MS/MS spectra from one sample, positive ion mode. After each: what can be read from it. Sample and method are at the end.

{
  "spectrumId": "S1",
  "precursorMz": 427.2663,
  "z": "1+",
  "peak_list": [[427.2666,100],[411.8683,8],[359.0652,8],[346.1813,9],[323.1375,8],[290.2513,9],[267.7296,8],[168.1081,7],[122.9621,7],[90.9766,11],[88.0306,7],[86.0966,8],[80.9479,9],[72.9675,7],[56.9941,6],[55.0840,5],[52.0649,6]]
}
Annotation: No confident match or formula. Retention time: 4.1 min.

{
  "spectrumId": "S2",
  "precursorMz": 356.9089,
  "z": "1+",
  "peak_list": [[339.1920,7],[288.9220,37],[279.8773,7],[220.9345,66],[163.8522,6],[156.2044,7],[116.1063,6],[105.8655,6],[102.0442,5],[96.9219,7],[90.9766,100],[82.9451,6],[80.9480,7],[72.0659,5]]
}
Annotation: No confident match or formula. Retention time: 4.7 min.

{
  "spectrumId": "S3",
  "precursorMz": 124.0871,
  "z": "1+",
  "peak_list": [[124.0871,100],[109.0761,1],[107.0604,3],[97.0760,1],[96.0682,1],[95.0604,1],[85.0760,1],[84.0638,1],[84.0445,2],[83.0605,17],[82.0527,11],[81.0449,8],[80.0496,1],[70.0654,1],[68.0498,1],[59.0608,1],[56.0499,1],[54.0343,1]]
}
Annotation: Ion formula C6H10N3+; adduct and structure open. Estimated probability 1.00. Retention time: 7.2 min.
Assigned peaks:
  54.0343: C3H4N+ (C3H6N2 lost)
  56.0499: C3H6N+ (C3H4N2 lost)
  59.0608: C2H7N2+ (C4H3N lost)
  68.0498: C4H6N+ (C2H4N2 lost)
  70.0654: C4H8N+ (C2H2N2 lost)
  80.0496: C5H6N+ (CH4N2 lost)
  81.0449: C4H5N2+ (C2H5N lost)
  83.0605: C4H7N2+ (C2H3N lost)
  95.0604: C5H7N2+ (CH3N lost)
  97.0760: C5H9N2+ (HCN lost)
  107.0604: C6H7N2+ (NH3 lost)
  124.0871: C6H10N3+ precursor

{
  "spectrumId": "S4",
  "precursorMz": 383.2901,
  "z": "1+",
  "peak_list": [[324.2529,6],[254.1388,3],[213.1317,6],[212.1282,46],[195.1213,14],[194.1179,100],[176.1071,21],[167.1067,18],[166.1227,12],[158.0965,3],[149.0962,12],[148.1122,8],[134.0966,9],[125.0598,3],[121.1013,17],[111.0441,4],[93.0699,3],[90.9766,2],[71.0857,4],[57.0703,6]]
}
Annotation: Likely formula C21H35NO4 ([M+NH4]+, ion C21H39N2O4+). Estimated probability 0.98. Retention time: 6.3 min.
Assigned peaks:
  57.0703: C4H9+
  71.0857: C5H11+
  121.1013: C9H13+
  134.0966: C9H12N+
  148.1122: C10H14N+
  149.0962: C10H13O+
  166.1227: C10H16NO+
  167.1067: C10H15O2+
  176.1071: C11H14NO+
  194.1179: C11H16NO2+
  212.1282: C11H18NO3+
  324.2529: C19H34NO3+ (C2H5NO lost)

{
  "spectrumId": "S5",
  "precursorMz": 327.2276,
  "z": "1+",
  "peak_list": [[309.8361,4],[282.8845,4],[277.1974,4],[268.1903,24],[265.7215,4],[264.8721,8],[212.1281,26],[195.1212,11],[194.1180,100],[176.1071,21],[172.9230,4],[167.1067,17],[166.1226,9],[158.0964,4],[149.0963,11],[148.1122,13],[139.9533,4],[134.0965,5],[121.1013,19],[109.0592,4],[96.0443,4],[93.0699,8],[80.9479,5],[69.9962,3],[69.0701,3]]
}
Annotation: Likely formula C17H27NO4 ([M+NH4]+, ion C17H31N2O4+). Estimated probability 0.97. Retention time: 5.3 min.
Assigned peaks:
  93.0699: C7H9+
  121.1013: C9H13+
  134.0965: C9H12N+
  148.1122: C10H14N+
  149.0963: C10H13O+
  166.1226: C10H16NO+
  167.1067: C10H15O2+
  176.1071: C11H14NO+
  194.1180: C11H16NO2+
  212.1281: C11H18NO3+
  268.1903: C15H26NO3+ (C2H5NO lost)

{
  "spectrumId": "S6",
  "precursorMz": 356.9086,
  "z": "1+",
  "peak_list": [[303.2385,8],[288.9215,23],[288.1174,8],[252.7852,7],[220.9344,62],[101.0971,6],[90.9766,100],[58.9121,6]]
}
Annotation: No confident match or formula. Retention time: 4.3 min.

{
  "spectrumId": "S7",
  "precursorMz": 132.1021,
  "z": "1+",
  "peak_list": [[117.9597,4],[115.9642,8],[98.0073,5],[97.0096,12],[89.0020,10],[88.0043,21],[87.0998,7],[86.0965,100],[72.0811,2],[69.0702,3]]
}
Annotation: Likely formula C6H13NO2 ([M+H]+, ion C6H14NO2+). Likely class: Carboxylic acids and derivatives. Estimated probability 1.00. Retention time: 5.7 min.
Ranked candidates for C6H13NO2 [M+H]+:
  Leucine, CC(C)CC(N)C(=O)O, p=13%
  Isoleucine, CCC(C)C(N)C(=O)O, p=6%
  Norleucine, CCCCC(N)C(=O)O, p=4%
  something else, p=77%
Assigned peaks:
  86.0965: C5H12N+ (CH2O2 lost)

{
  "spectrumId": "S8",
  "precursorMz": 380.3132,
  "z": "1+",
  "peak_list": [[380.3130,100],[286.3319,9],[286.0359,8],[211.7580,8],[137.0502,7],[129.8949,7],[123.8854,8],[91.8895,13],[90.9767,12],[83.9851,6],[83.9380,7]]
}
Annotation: Unassigned. Retention time: 4.9 min.

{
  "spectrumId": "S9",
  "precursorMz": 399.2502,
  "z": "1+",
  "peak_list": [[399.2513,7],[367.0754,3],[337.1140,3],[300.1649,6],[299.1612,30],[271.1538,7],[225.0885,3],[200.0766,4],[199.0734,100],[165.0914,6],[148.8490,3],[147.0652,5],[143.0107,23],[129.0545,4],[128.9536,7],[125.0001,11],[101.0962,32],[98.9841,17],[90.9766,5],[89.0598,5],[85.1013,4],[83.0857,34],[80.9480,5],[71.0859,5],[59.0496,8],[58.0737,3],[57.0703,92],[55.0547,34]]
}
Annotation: Best structure, with high confidence: Tri(butoxyethyl)phosphate, CCCCOCCOP(=O)(OCCOCCCC)OCCOCCCC (C18H39O7P, [M+H]+). Likely class: Organic phosphoric acids and derivatives. Estimated probability 0.96. Retention time: 5.6 min.
Ranked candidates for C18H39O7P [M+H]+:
  Tri(butoxyethyl)phosphate, CCCCOCCOP(=O)(OCCOCCCC)OCCOCCCC, p=96%
  something else, p=4%
Assigned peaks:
  55.0547: C4H7+
  57.0703: C4H9+ (*CCCC)
  59.0496: C3H7O+
  71.0859: C5H11+
  83.0857: C6H11+
  85.1013: C6H13+
  89.0598: C4H9O2+
  98.9841: H4O4P+
  101.0962: C6H13O+ (*CCOCCCC)
  125.0001: C2H6O4P+
  143.0107: C2H8O5P+
  147.0652: C6H11O4+
  165.0914: C10H13O2+
  199.0734: C6H16O5P+
  299.1612: C12H28O6P+ (*OP(=O)(OCCOCCCC)OCCOCCCC)
  399.2513: C18H40O7P+ precursor

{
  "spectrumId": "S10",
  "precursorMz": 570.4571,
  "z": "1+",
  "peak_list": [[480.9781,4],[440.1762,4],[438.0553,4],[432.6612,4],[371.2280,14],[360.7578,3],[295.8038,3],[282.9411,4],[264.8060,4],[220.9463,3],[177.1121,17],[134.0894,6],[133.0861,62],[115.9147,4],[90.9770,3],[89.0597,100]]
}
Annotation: Likely formula C29H60O9 ([M+NH4]+, ion C29H64NO9+). Likely class: Organooxygen compounds. Estimated probability 0.94. Retention time: 6.2 min.
Ranked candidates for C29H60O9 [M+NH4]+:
  CCCCCCCCCCCC(C)OCCOCCOCCOCCOCCOCCOCCOCCO, p=26%
  CCCCCCCCCCCCCOCCOCCOCCOCCOCCOCCOCCOCCO, p=14%
  CCCCCCCCCCC(CC)OCCOCCOCCOCCOCCOCCOCCOCCO (in silico), p=4%
  CCCCCCC(CCCCCC)OCCOCCOCCOCCOCCOCCOCCOCCO (in silico), p=3%
  something else, p=53%
Assigned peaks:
  89.0597: C4H9O2+
  133.0861: C6H13O3+
  177.1121: C8H17O4+
  371.2280: C16H35O9+

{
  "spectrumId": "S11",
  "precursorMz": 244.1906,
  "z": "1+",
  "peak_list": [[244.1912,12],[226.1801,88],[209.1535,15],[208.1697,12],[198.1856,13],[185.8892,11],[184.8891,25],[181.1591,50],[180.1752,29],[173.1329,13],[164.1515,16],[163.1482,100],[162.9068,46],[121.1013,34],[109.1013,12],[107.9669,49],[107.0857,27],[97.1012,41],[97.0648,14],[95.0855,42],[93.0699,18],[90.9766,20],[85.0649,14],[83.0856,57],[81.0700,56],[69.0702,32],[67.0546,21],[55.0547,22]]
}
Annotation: Likely formula C13H25NO3 ([M+H]+, ion C13H26NO3+). Likely class: Fatty Acyls. Estimated probability 0.93. Retention time: 7.0 min.
Ranked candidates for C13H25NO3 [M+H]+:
  13-amino-13-oxotridecanoic acid, NC(=O)CCCCCCCCCCCC(=O)O (in silico), p=13%
  something else, p=87%
Assigned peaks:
  55.0547: C4H7+
  67.0546: C5H7+
  69.0702: C5H9+
  81.0700: C6H9+
  83.0856: C6H11+
  85.0649: C5H9O+
  93.0699: C7H9+
  95.0855: C7H11+
  97.0648: C6H9O+
  97.1012: C7H13+
  107.0857: C8H11+
  109.1013: C8H13+
  121.1013: C9H13+
  163.1482: C12H19+ (CH7NO3 lost)
  173.1329: C13H17+ (H9NO3 lost)
  180.1752: C12H22N+ (CH2O2 + H2O lost)
  181.1591: C12H21O+ (CH5NO2 lost)
  198.1856: C12H24NO+ (CH2O2 lost)
  208.1697: C13H22NO+ (2 H2O lost)
  209.1535: C13H21O2+ (H2O + NH3 lost)
  226.1801: C13H24NO2+ (H2O lost)
  244.1912: C13H26NO3+ precursor

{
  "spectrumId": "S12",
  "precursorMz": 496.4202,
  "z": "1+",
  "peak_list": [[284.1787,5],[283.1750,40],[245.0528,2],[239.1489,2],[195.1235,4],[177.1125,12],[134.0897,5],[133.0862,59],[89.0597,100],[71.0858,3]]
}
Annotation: Likely formula C26H54O7 ([M+NH4]+, ion C26H58NO7+). Likely class: Organooxygen compounds. Estimated probability 0.91. Retention time: 6.6 min.
Ranked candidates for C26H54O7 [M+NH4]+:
  3,6,9,12,15,18-Hexaoxadotriacontan-1-ol, CCCCCCCCCCCCCCOCCOCCOCCOCCOCCOCCO, p=30%
  CCCCCCCCCCCCC(C)OCCOCCOCCOCCOCCOCCO (in silico), p=7%
  something else, p=63%
Assigned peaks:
  195.1235: C8H19O5+
  283.1750: C12H27O7+

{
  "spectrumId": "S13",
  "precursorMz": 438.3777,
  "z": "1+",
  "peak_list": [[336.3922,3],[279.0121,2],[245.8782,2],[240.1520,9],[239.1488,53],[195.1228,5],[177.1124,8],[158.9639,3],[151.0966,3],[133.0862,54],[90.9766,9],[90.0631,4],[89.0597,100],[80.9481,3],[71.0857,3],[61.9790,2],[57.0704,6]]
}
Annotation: Likely formula C23H48O6 ([M+NH4]+, ion C23H52NO6+). Likely class: Organooxygen compounds. Estimated probability 0.90. Retention time: 6.2 min.
Ranked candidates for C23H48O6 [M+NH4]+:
  2-[2-[2-[2-(2-tridecoxyethoxy)ethoxy]ethoxy]ethoxy]ethanol, CCCCCCCCCCCCCOCCOCCOCCOCCOCCO, p=13%
  CCCCCCCCCCCC(C)OCCOCCOCCOCCOCCO (in silico), p=8%
  CCCCCCCC(CCCCC)OCCOCCOCCOCCOCCO, p=3%
  something else, p=76%
Assigned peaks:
  57.0704: C4H9+
  195.1228: C8H19O5+
  239.1488: C10H23O6+

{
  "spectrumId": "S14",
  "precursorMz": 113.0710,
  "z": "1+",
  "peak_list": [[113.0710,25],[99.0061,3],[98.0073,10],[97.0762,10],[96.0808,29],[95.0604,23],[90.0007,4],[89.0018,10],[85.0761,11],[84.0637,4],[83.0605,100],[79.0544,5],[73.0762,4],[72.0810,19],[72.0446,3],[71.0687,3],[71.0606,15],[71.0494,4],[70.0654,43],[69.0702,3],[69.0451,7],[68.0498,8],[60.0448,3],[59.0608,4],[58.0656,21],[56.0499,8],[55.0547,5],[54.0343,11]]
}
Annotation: Likely formula C5H8N2O ([M+H]+, ion C5H9N2O+). Estimated probability 0.76. Retention time: 7.0 min.
Assigned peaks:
  54.0343: C3H4N+ (C2H5NO lost)
  55.0547: C4H7+ (CH2N2O lost)
  56.0499: C3H6N+ (C2H3NO lost)
  58.0656: C3H8N+ (C2HNO lost)
  68.0498: C4H6N+ (CH3NO lost)
  69.0451: C3H5N2+ (C2H4O lost)
  70.0654: C4H8N+ (HNCO lost)
  71.0494: C4H7O+ (CH2N2 lost)
  71.0606: C3H7N2+ (C2H2O lost)
  83.0605: C4H7N2+ (CH2O lost)
  85.0761: C4H9N2+ (CO lost)
  95.0604: C5H7N2+ (H2O lost)
  113.0710: C5H9N2O+ precursor

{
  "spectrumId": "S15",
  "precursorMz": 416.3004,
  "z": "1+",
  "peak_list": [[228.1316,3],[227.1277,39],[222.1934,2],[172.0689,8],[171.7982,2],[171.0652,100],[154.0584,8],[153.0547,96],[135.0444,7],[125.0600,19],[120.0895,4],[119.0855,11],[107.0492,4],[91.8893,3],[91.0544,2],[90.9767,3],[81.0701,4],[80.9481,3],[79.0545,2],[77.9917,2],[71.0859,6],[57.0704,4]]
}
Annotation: Ion formula C22H42NO6+; adduct and structure open. Likely class: Carboxylic acids and derivatives. Estimated probability 0.94. Retention time: 6.7 min.
Assigned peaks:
  71.0859: C5H11+
  119.0855: C9H11+
  125.0600: C7H9O2+
  135.0444: C8H7O2+
  153.0547: C8H9O3+
  171.0652: C8H11O4+
  227.1277: C12H19O4+

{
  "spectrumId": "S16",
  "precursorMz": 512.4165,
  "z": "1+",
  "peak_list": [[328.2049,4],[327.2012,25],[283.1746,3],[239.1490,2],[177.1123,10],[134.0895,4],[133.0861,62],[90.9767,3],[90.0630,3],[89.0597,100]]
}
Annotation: Likely formula C26H54O8 ([M+NH4]+, ion C26H58NO8+). Likely class: Organooxygen compounds. Estimated probability 0.96. Retention time: 5.9 min.
Ranked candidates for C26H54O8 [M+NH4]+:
  Dodecylheptaglycol, CCCCCCCCCCCCOCCOCCOCCOCCOCCOCCOCCO, p=30%
  CCCCCCCCCCC(C)OCCOCCOCCOCCOCCOCCOCCO (in silico), p=5%
  something else, p=65%
Assigned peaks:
  89.0597: C4H9O2+
  133.0861: C6H13O3+
  177.1123: C8H17O4+
  327.2012: C14H31O8+

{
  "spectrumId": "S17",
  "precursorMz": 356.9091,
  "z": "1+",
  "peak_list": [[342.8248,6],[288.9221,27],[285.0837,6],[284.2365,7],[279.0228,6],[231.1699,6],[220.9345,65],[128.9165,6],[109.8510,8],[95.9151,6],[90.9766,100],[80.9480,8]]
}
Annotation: Not annotated. Retention time: 4.5 min.

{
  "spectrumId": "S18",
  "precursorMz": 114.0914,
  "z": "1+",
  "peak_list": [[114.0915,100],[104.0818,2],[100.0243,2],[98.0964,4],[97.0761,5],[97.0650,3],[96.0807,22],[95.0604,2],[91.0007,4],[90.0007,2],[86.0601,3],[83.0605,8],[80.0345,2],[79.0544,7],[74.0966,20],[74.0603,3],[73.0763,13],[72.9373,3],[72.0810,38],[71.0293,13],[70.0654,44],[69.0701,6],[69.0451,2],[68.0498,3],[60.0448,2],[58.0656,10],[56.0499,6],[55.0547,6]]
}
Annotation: Ion formula C6H12NO+; adduct and structure open. Estimated probability 0.96. Retention time: 6.6 min.
Assigned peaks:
  55.0547: C4H7+ (C2H5NO lost)
  56.0499: C3H6N+ (C3H6O lost)
  58.0656: C3H8N+ (C3H4O lost)
  60.0448: C2H6NO+ (C4H6 lost)
  68.0498: C4H6N+ (C2H6O lost)
  69.0701: C5H9+ (CH3NO lost)
  70.0654: C4H8N+ (C2H4O lost)
  72.0810: C4H10N+ (C2H2O lost)
  74.0603: C3H8NO+ (C3H4 lost)
  79.0544: C6H7+ (H2O + NH3 lost)
  86.0601: C4H8NO+ (C2H4 lost)
  96.0807: C6H10N+ (H2O lost)
  97.0650: C6H9O+ (NH3 lost)
  114.0915: C6H12NO+ precursor

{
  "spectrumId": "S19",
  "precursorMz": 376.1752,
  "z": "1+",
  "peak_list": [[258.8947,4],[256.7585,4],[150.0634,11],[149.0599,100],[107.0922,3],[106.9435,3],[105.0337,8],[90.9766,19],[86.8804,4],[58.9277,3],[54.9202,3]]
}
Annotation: No annotation. Retention time: 5.0 min.

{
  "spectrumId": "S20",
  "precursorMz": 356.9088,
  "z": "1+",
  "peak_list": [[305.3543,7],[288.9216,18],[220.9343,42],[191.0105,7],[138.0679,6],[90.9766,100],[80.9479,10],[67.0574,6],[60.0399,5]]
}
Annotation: Unknown. Retention time: 5.5 min.

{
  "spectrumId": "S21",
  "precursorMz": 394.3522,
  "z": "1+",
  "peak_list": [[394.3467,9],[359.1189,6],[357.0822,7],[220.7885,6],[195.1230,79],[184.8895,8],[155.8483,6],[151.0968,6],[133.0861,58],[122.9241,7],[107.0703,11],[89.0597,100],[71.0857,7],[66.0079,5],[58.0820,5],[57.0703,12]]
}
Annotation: Likely formula C21H44O5 ([M+NH4]+, ion C21H48NO5+). Likely class: Organooxygen compounds. Estimated probability 0.94. Retention time: 6.4 min.
Ranked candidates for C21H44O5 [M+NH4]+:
  2-[2-[2-(2-tridecoxyethoxy)ethoxy]ethoxy]ethanol, CCCCCCCCCCCCCOCCOCCOCCOCCO, p=30%
  2-[2-[2-[2-(11-methyldodecoxy)ethoxy]ethoxy]ethoxy]ethanol, CC(C)CCCCCCCCCCOCCOCCOCCOCCO, p=5%
  something else, p=65%
Assigned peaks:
  57.0703: C4H9+
  71.0857: C5H11+
  107.0703: C4H11O3+
  151.0968: C6H15O4+
  195.1230: C8H19O5+

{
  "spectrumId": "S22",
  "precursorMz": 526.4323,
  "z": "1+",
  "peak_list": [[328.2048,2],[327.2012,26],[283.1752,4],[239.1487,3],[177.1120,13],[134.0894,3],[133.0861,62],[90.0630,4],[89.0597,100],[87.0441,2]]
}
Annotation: Likely formula C27H56O8 ([M+NH4]+, ion C27H60NO8+). Likely class: Organooxygen compounds. Estimated probability 0.98. Retention time: 6.2 min.
Ranked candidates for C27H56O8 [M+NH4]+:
  CCCCCCCCCCCCCOCCOCCOCCOCCOCCOCCOCCO, p=19%
  CCCCCCCCCCCC(C)OCCOCCOCCOCCOCCOCCOCCO (in silico), p=10%
  something else, p=71%
Assigned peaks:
  327.2012: C14H31O8+

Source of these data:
Organism: Prevotella disiens
Instrument: Q Exactive
Preparation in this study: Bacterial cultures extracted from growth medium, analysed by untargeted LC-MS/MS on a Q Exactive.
Run details: material: bacterial culture; treatment: no bile acids (control); time: 72 h; strain: G000613345 | Prevotella disiens A022
Project: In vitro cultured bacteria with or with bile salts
